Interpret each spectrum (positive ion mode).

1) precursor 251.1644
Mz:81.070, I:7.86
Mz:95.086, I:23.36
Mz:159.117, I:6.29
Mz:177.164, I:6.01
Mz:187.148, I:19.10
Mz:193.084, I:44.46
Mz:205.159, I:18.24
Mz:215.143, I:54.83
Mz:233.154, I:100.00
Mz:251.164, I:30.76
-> Likely formula C15H22O3 ([M+H]+, ion C15H23O3+). RT 9.7 min.
Peak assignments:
81.070: C6H9+
95.086: C7H11+
159.117: C12H15+
177.164: C13H21+
187.148: C14H19+
205.159: C14H21O+
215.143: C15H19O+
233.154: C15H21O2+
251.164: C15H23O3+ (precursor)

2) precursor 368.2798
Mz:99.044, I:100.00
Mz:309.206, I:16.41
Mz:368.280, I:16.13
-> Composition C21H38NO4+; not identified further. RT 9.7 min.
Peak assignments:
99.044: C5H7O2+
309.206: C18H29O4+
368.280: C21H38NO4+ (precursor)

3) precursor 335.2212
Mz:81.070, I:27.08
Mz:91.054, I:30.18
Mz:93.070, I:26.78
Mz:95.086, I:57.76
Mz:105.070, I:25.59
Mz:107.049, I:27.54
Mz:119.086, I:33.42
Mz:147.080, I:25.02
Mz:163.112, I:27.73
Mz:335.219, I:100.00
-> Level 3: C20H30O4 | [M+H]+ | 7-hydroxy-1,4a-dimethyl-9-oxo-7-propan-2-yl-2,3,4,4b,5,6,10,10a-octahydrophenanthrene-1-carboxylic acid or isomer | C1CC(O)(C(C)C)C=C2C(=O)CC3C(C)(C(=O)O)CCCC3(C)C12. RT 9.7 min.
Peak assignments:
81.070: C6H9+
91.054: C7H7+
93.070: C7H9+
95.086: C7H11+
105.070: C8H9+
107.049: C7H7O+
119.086: C9H11+
147.080: C10H11O+
335.219: C20H31O4+ (precursor)

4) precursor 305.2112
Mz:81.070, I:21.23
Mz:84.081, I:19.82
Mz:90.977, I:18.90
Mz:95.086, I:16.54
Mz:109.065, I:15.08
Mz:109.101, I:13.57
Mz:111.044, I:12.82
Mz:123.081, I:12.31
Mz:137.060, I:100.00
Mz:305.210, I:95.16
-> Precursor ion composition C19H29O3+; no structure assigned. RT 9.8 min.
Peak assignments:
81.070: C6H9+
95.086: C7H11+
109.065: C7H9O+
109.101: C8H13+
111.044: C6H7O2+
123.081: C8H11O+
137.060: C8H9O2+
305.210: C19H29O3+ (precursor)

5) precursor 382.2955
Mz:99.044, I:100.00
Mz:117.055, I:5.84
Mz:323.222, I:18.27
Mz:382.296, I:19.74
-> Composition C22H40NO4+; not identified further. RT 9.8 min.
Peak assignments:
99.044: C5H7O2+
117.055: C5H9O3+
323.222: C19H31O4+
382.296: C22H40NO4+ (precursor)

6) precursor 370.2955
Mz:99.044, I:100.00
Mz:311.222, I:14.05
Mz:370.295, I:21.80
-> Composition C21H40NO4+; not identified further. RT 9.9 min.
Peak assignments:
99.044: C5H7O2+
311.222: C18H31O4+
370.295: C21H40NO4+ (precursor)

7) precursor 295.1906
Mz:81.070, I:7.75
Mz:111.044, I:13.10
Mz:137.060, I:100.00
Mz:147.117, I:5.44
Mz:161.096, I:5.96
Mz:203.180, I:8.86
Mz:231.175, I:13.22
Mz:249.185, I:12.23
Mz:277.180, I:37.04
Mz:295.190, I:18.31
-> Composition C17H27O4+; not identified further. RT 9.9 min.
Peak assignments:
81.070: C6H9+
111.044: C6H7O2+
137.060: C8H9O2+
147.117: C11H15+
161.096: C11H13O+
203.180: C15H23+
231.175: C16H23O+
249.185: C16H25O2+
277.180: C17H25O3+
295.190: C17H27O4+ (precursor)

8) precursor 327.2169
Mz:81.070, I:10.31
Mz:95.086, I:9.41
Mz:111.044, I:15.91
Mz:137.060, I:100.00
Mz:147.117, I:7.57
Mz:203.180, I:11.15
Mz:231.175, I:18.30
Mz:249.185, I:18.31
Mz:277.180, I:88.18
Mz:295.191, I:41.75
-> Likely formula C18H30O5 ([M+H]+, ion C18H31O5+). RT 9.9 min.
Structure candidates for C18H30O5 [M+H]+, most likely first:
11-(2-methoxy-3,4-dimethyl-5-oxofuran-2-yl)undecanoic acid, COC1(CCCCCCCCCCC(=O)O)OC(=O)C(C)=C1C, p=0.41
COC(=O)CCCCCCCCCCC1(O)OC(=O)C(C)=C1C, p=0.11
none of these, p=0.48
Peak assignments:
81.070: C6H9+
95.086: C7H11+
111.044: C6H7O2+
137.060: C8H9O2+
147.117: C11H15+
203.180: C15H23+
231.175: C16H23O+
249.185: C16H25O2+
277.180: C17H25O3+
295.191: C17H27O4+

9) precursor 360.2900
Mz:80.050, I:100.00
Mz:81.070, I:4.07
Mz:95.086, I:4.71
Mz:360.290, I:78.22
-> Likely formula C23H38NO2 ([M]+, ion C23H38NO2+). RT 9.9 min.
Peak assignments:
80.050: C5H6N+
81.070: C6H9+
95.086: C7H11+
360.290: C23H38NO2+ (precursor)

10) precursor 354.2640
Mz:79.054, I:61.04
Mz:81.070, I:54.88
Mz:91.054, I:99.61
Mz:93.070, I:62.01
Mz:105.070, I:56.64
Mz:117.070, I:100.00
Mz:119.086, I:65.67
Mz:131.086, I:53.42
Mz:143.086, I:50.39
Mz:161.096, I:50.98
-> Likely formula C20H32O4 ([M+NH4]+, ion C20H36NO4+). RT 10.0 min.
Peak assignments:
79.054: C6H7+
81.070: C6H9+
91.054: C7H7+
93.070: C7H9+
105.070: C8H9+
117.070: C9H9+
119.086: C9H11+
131.086: C10H11+
143.086: C11H11+
161.096: C11H13O+

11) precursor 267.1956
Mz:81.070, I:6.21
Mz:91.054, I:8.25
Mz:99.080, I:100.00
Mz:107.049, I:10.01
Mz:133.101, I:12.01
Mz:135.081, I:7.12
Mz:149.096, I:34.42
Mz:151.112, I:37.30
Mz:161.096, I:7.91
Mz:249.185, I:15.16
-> Composition C16H27O3+; not identified further. RT 10.0 min.
Peak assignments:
81.070: C6H9+
91.054: C7H7+
99.080: C6H11O+
107.049: C7H7O+
133.101: C10H13+
135.081: C9H11O+
149.096: C10H13O+
151.112: C10H15O+
249.185: C16H25O2+

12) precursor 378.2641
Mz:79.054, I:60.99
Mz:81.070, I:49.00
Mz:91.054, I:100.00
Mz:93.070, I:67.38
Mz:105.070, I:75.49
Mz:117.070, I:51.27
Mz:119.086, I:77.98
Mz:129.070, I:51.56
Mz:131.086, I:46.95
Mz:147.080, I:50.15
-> Composition C22H36NO4+; not identified further. RT 10.0 min.
Peak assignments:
79.054: C6H7+
81.070: C6H9+
91.054: C7H7+
93.070: C7H9+
105.070: C8H9+
117.070: C9H9+
119.086: C9H11+
129.070: C10H9+
131.086: C10H11+
147.080: C10H11O+

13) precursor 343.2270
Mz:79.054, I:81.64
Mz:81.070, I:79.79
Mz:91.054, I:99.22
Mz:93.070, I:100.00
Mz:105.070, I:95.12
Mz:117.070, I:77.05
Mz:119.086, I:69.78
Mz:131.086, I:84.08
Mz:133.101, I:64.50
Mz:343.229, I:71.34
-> Composition C22H31O3+; not identified further. RT 10.0 min.
Peak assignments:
79.054: C6H7+
81.070: C6H9+
91.054: C7H7+
93.070: C7H9+
105.070: C8H9+
117.070: C9H9+
119.086: C9H11+
131.086: C10H11+
133.101: C10H13+
343.229: C22H31O3+ (precursor)

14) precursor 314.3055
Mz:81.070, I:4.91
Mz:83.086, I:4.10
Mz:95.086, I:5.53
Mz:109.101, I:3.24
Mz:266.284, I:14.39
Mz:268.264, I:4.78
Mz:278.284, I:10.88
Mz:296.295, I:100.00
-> Likely formula C19H39NO2 ([M+H]+, ion C19H40NO2+). RT 10.0 min.
Peak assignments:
81.070: C6H9+
83.086: C6H11+
95.086: C7H11+
266.284: C18H36N+
268.264: C17H34NO+
278.284: C19H36N+
296.295: C19H38NO+

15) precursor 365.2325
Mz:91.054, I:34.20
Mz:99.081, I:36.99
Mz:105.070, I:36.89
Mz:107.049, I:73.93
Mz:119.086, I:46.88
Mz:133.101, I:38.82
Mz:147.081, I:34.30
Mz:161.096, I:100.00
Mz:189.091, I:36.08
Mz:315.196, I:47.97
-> Tentative composition C21H33O5+. RT 10.0 min.
Peak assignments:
91.054: C7H7+
99.081: C6H11O+
105.070: C8H9+
107.049: C7H7O+
119.086: C9H11+
133.101: C10H13+
147.081: C10H11O+
161.096: C11H13O+
189.091: C12H13O2+
315.196: C20H27O3+

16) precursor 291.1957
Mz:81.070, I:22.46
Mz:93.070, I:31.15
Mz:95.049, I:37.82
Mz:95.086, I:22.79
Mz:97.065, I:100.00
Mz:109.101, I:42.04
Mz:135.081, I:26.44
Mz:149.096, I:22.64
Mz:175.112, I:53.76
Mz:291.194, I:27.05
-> Composition C18H27O3+; not identified further. RT 10.1 min.
Peak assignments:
81.070: C6H9+
93.070: C7H9+
95.049: C6H7O+
95.086: C7H11+
97.065: C6H9O+
109.101: C8H13+
135.081: C9H11O+
149.096: C10H13O+
175.112: C12H15O+
291.194: C18H27O3+ (precursor)

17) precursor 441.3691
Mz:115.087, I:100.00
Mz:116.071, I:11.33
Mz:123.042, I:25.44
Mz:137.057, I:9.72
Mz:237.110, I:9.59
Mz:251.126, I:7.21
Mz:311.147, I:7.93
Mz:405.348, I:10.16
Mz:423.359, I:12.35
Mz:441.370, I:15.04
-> Likely formula C25H48N2O4 ([M+H]+, ion C25H49N2O4+). RT 10.1 min.
Peak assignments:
115.087: C5H11N2O+
116.071: C5H10NO2+
405.348: C25H45N2O2+
423.359: C25H47N2O3+
441.370: C25H49N2O4+ (precursor)

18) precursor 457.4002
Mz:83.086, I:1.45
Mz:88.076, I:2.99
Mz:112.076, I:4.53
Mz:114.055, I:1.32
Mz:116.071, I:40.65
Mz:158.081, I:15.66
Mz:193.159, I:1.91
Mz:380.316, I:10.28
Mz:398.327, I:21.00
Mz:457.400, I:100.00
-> Composition C26H53N2O4+; not identified further. RT 10.1 min.
Peak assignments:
88.076: C4H10NO+
112.076: C6H10NO+
116.071: C5H10NO2+
158.081: C7H12NO3+
193.159: C13H21O+
380.316: C23H42NO3+
398.327: C23H44NO4+
457.400: C26H53N2O4+ (precursor)

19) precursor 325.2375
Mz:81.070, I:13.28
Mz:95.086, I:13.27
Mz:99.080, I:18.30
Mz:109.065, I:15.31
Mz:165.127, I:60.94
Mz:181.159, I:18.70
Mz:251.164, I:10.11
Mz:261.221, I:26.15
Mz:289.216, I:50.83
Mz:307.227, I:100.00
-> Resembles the [M+H]+ spectrum of FA 18:2;O (m/z 297.2424); the precursor differs by +CO. Ion C19H33O4+, neutral C19H32O4. Treat the relationship as a lead only. RT 10.1 min.
Peak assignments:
81.070: C6H9+
95.086: C7H11+
99.080: C6H11O+
109.065: C7H9O+
165.127: C11H17O+
181.159: C12H21O+
251.164: C15H23O3+
261.221: C18H29O+
289.216: C19H29O2+
307.227: C19H31O3+

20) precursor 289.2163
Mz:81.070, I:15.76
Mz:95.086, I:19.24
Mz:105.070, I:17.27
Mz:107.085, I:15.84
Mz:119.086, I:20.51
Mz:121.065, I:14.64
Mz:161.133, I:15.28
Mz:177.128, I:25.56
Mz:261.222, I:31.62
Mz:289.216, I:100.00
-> Composition C19H29O2+; not identified further. Co-elutes with scan 19, which gives this ion as a fragment: possibly formed in the source. RT 10.1 min.
Peak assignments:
81.070: C6H9+
95.086: C7H11+
105.070: C8H9+
107.085: C8H11+
119.086: C9H11+
121.065: C8H9O+
161.133: C12H17+
177.128: C12H17O+
261.222: C18H29O+
289.216: C19H29O2+ (precursor)

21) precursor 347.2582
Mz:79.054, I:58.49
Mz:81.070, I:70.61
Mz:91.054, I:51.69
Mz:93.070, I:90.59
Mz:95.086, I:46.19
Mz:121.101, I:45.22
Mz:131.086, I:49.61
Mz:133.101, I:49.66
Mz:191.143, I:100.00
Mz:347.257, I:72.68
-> Composition C22H35O3+; not identified further. RT 10.2 min.
Peak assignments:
79.054: C6H7+
81.070: C6H9+
91.054: C7H7+
93.070: C7H9+
95.086: C7H11+
121.101: C9H13+
131.086: C10H11+
133.101: C10H13+
191.143: C13H19O+
347.257: C22H35O3+ (precursor)

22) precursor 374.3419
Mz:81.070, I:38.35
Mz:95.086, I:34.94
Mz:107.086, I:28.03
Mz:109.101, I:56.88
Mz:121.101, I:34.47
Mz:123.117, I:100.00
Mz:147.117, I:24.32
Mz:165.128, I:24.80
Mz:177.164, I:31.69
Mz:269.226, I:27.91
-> Composition C25H44NO+; not identified further. RT 10.2 min.
Peak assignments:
81.070: C6H9+
95.086: C7H11+
107.086: C8H11+
109.101: C8H13+
121.101: C9H13+
123.117: C9H15+
147.117: C11H15+
165.128: C11H17O+
177.164: C13H21+

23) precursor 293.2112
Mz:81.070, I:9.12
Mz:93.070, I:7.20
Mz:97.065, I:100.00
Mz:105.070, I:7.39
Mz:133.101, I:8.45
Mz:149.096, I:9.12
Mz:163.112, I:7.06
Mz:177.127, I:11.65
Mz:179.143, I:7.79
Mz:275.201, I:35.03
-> Composition C18H29O3+; not identified further. RT 10.2 min.
Peak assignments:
81.070: C6H9+
93.070: C7H9+
97.065: C6H9O+
105.070: C8H9+
133.101: C10H13+
149.096: C10H13O+
163.112: C11H15O+
177.127: C12H17O+
179.143: C12H19O+
275.201: C18H27O2+

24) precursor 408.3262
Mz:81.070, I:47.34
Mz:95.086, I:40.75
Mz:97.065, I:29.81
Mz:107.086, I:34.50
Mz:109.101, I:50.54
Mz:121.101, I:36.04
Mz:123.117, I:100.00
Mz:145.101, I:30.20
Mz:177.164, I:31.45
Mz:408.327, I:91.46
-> Composition C28H42NO+; not identified further. RT 10.2 min.
Peak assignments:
81.070: C6H9+
95.086: C7H11+
97.065: C6H9O+
107.086: C8H11+
109.101: C8H13+
121.101: C9H13+
123.117: C9H15+
145.101: C11H13+
177.164: C13H21+
408.327: C28H42NO+ (precursor)

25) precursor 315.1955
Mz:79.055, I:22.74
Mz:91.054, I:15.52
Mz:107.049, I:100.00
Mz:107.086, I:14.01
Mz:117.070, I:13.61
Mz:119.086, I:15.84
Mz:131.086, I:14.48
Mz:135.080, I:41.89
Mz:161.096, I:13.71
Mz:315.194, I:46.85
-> Composition C20H27O3+; not identified further. RT 10.3 min.
Peak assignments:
79.055: C6H7+
91.054: C7H7+
107.049: C7H7O+
107.086: C8H11+
117.070: C9H9+
119.086: C9H11+
131.086: C10H11+
135.080: C9H11O+
161.096: C11H13O+
315.194: C20H27O3+ (precursor)

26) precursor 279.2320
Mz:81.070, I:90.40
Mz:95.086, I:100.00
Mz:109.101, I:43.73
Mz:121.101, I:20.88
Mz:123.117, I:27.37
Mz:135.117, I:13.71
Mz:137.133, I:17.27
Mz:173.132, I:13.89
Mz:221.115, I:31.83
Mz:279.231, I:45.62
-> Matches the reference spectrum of FA 18:3: C18H30O2, ion [M+H]+. RT 10.3 min.
Peak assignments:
81.070: C6H9+
95.086: C7H11+
109.101: C8H13+
121.101: C9H13+
123.117: C9H15+
135.117: C10H15+
137.133: C10H17+
279.231: C18H31O2+ (precursor)

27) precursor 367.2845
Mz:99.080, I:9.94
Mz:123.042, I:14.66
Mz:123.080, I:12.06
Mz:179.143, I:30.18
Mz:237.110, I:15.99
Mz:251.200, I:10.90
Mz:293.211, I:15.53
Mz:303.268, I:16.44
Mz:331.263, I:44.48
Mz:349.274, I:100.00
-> Likely formula C22H38O4 ([M+H]+, ion C22H39O4+). RT 10.3 min.
Peak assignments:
99.080: C6H11O+
123.080: C8H11O+
179.143: C12H19O+
251.200: C16H27O2+
293.211: C18H29O3+
303.268: C21H35O+
331.263: C22H35O2+
349.274: C22H37O3+

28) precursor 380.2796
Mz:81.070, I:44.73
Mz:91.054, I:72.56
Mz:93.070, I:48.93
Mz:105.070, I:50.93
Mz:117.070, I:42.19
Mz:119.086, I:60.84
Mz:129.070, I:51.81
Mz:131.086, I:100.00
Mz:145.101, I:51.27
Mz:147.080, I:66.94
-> Level 3: related to the [M+NH4]+ ion of 14-(hydroxymethyl)-5,9-dimethyltetracyclo[11.2.1.0,.0,]hexadecane-5-carbaldehyde, CC1(C=O)CCCC2(C)C1CCC13CC(CO)C(CCC12)C3, with +C2H2O2 (+58.0055 Da). Likely C22H34O4, observed as [M+NH4]+. Treat the relationship as a lead only. RT 10.3 min.
Peak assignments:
81.070: C6H9+
91.054: C7H7+
93.070: C7H9+
105.070: C8H9+
117.070: C9H9+
119.086: C9H11+
129.070: C10H9+
131.086: C10H11+
145.101: C11H13+
147.080: C10H11O+

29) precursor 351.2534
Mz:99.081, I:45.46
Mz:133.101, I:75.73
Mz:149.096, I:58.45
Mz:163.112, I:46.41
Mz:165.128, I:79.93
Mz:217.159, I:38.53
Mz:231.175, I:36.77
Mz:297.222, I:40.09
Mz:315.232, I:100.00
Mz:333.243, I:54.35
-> Composition C21H35O4+; not identified further. RT 10.4 min.
Peak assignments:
99.081: C6H11O+
133.101: C10H13+
149.096: C10H13O+
163.112: C11H15O+
165.128: C11H17O+
217.159: C15H21O+
231.175: C16H23O+
297.222: C21H29O+
315.232: C21H31O2+
333.243: C21H33O3+

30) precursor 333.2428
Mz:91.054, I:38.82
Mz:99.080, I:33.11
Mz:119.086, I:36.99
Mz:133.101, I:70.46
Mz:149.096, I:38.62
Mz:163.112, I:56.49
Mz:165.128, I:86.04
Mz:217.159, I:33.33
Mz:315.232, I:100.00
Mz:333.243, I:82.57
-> Composition C21H33O3+; not identified further. Co-elutes with scan 29, which gives this ion as a fragment: possibly formed in the source. RT 10.4 min.
Peak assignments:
91.054: C7H7+
99.080: C6H11O+
119.086: C9H11+
133.101: C10H13+
149.096: C10H13O+
163.112: C11H15O+
165.128: C11H17O+
217.159: C15H21O+
315.232: C21H31O2+
333.243: C21H33O3+ (precursor)

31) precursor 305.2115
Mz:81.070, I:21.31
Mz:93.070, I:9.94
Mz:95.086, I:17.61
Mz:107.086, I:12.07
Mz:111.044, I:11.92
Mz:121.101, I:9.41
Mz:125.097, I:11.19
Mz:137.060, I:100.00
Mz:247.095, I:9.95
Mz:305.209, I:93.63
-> Composition C19H29O3+; not identified further. RT 10.4 min.
Peak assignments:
81.070: C6H9+
93.070: C7H9+
95.086: C7H11+
107.086: C8H11+
111.044: C6H7O2+
121.101: C9H13+
125.097: C8H13O+
137.060: C8H9O2+
305.209: C19H29O3+ (precursor)

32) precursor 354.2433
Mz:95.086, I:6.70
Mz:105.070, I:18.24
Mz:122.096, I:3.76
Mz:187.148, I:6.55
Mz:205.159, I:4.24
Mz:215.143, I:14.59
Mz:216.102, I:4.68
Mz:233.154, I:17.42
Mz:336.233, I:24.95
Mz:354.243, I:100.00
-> Tentative composition C23H32NO2+. RT 10.4 min.
Peak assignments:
95.086: C7H11+
105.070: C8H9+
122.096: C8H12N+
187.148: C14H19+
205.159: C14H21O+
215.143: C15H19O+
216.102: C13H14NO2+
233.154: C15H21O2+
336.233: C23H30NO+
354.243: C23H32NO2+ (precursor)

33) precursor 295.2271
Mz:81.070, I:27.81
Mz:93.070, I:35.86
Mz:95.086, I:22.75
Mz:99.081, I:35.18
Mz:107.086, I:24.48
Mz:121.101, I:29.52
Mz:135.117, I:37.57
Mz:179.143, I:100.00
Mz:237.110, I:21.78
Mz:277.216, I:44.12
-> Likely formula C18H30O3 ([M+H]+, ion C18H31O3+). RT 10.4 min.
Peak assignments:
81.070: C6H9+
93.070: C7H9+
95.086: C7H11+
99.081: C6H11O+
107.086: C8H11+
121.101: C9H13+
135.117: C10H15+
179.143: C12H19O+
277.216: C18H29O2+

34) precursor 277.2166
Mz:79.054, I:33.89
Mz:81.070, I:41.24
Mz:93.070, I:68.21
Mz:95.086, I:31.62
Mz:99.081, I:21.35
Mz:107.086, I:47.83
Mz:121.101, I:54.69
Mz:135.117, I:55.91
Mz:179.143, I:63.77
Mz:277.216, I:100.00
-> Composition C18H29O2+; not identified further. RT 10.4 min.
Peak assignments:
79.054: C6H7+
81.070: C6H9+
93.070: C7H9+
95.086: C7H11+
99.081: C6H11O+
107.086: C8H11+
121.101: C9H13+
135.117: C10H15+
179.143: C12H19O+
277.216: C18H29O2+ (precursor)

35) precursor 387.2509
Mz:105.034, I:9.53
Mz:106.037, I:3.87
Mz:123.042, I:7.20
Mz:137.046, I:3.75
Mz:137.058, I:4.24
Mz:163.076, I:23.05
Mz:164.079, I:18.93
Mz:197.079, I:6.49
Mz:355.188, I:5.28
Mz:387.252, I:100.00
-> Composition C22H36NaO4+; not identified further. This ion alone may not settle the call. RT 10.4 min.
Peak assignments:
105.034: C7H5O+
123.042: C5H8NaO2+
137.058: C6H10NaO2+
163.076: C10H11O2+
197.079: C8H14NaO4+
387.252: C22H36NaO4+ (precursor)

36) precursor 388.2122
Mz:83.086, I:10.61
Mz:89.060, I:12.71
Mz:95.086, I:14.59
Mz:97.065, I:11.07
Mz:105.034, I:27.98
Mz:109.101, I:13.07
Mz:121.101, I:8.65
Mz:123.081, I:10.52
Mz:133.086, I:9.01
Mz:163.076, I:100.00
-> Composition C22H30NO5+; not identified further. RT 10.4 min.
Peak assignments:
83.086: C6H11+
95.086: C7H11+
97.065: C6H9O+
105.034: C7H5O+
109.101: C8H13+
121.101: C9H13+
123.081: C8H11O+
163.076: C10H11O2+

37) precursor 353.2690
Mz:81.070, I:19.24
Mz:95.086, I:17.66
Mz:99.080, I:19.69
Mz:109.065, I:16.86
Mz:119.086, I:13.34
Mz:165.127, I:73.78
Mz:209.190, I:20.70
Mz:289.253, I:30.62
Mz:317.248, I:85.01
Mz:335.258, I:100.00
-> Likely formula C21H36O4 ([M+H]+, ion C21H37O4+). RT 10.5 min.
Peak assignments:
81.070: C6H9+
95.086: C7H11+
99.080: C6H11O+
109.065: C7H9O+
119.086: C9H11+
165.127: C11H17O+
209.190: C14H25O+
289.253: C20H33O+
317.248: C21H33O2+
335.258: C21H35O3+

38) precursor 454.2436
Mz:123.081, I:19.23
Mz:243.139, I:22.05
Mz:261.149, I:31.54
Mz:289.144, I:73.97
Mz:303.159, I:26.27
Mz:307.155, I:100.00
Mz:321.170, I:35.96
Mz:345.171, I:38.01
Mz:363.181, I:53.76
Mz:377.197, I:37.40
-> Likely formula C23H32O8 ([M+NH4]+, ion C23H36NO8+). RT 10.5 min.
Peak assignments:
123.081: C8H11O+
243.139: C16H19O2+
261.149: C16H21O3+
289.144: C17H21O4+
303.159: C18H23O4+
307.155: C17H23O5+
321.170: C18H25O5+
363.181: C20H27O6+
377.197: C21H29O6+

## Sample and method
Study organism: Coral
Acquired on: Q Exactive
Project: Coral Organelles
